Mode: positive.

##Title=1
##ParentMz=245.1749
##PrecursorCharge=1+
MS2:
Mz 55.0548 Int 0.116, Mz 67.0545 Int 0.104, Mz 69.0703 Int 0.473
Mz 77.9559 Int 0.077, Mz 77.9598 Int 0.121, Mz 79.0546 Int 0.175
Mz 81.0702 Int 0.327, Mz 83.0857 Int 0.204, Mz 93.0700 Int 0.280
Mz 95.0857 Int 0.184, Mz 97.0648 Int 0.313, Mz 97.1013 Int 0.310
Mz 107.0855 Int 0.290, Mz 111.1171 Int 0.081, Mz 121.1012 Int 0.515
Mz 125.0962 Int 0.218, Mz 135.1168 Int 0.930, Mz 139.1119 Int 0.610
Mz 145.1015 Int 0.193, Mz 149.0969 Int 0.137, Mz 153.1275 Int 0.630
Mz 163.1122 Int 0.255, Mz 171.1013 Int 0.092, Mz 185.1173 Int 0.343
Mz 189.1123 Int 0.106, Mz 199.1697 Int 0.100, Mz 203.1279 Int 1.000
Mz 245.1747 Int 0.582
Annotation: C13H25O4+; most likely C13H24O4 as [M+H]+. No structure assigned. Retention time: 278 s.
Fragment ions: m/z 245.1747 C13H25O4+ (precursor); m/z 203.1279 C10H19O4+ (loss of C3H6); m/z 199.1697 C12H23O2+ (loss of CH2O2); m/z 189.1123 C9H17O4+ (loss of C4H8); m/z 185.1173 C10H17O3+ (loss of C3H8O); m/z 171.1013 C9H15O3+ (loss of C4H10O); m/z 163.1122 C11H15O+ (loss of C2H10O3); m/z 153.1275 C10H17O+ (loss of C3H8O3); m/z 149.0969 C10H13O+ (loss of C3H12O3); m/z 145.1015 C11H13+; m/z 139.1119 C9H15O+; m/z 135.1168 C10H15+; m/z 125.0962 C8H13O+; m/z 121.1012 C9H13+; m/z 111.1171 C8H15+; m/z 107.0855 C8H11+; m/z 97.1013 C7H13+; m/z 97.0648 C6H9O+; m/z 95.0857 C7H11+; m/z 93.0700 C7H9+; m/z 83.0857 C6H11+; m/z 81.0702 C6H9+; m/z 79.0546 C6H7+; m/z 69.0703 C5H9+; m/z 67.0545 C5H7+; m/z 55.0548 C4H7+

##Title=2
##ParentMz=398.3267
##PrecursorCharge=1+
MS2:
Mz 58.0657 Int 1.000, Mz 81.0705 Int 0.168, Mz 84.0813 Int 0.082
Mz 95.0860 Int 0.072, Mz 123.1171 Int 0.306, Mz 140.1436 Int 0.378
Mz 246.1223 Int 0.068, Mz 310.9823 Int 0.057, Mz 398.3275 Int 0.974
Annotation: The ion is C23H44NO4+. Likely class: Fatty Acyls. Retention time: 279 s.
Fragment ions: m/z 398.3275 C23H44NO4+ (precursor); m/z 140.1436 C9H18N+; m/z 123.1171 C9H15+; m/z 95.0860 C7H11+; m/z 84.0813 C5H10N+; m/z 81.0705 C6H9+; m/z 58.0657 C3H8N+

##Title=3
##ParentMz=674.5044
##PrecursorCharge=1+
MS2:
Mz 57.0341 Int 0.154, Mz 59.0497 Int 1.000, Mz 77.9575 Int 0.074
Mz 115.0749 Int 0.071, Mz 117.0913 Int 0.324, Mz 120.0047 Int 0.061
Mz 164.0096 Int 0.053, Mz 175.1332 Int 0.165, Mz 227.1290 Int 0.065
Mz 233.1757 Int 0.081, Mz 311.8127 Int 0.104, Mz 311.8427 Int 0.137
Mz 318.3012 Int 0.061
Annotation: C33H68O12, seen as [M+NH4]+; assigned to PPG (11), CC(O)COC(C)COC(C)COC(C)COC(C)COC(C)COC(C)COC(C)COC(C)COC(C)COC(C)CO. Likely class: Organooxygen compounds. Retention time: 279 s.
Fragment ions: m/z 318.3012 C18H40NO3+; m/z 233.1757 C12H25O4+; m/z 227.1290 C12H19O4+; m/z 175.1332 C9H19O3+; m/z 117.0913 C6H13O2+; m/z 115.0749 C6H11O2+; m/z 59.0497 C3H7O+; m/z 57.0341 C3H5O+
Chance of each structure for C33H68O12 [M+NH4]+: PPG (11), CC(O)COC(C)COC(C)COC(C)COC(C)COC(C)COC(C)COC(C)COC(C)COC(C)COC(C)CO: 91%; none of these: 9%

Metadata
Organism or sample type: Homo sapiens
Acquired on: Q Exactive
Material: skin swab
Dataset: Pharm vs Control Skin study
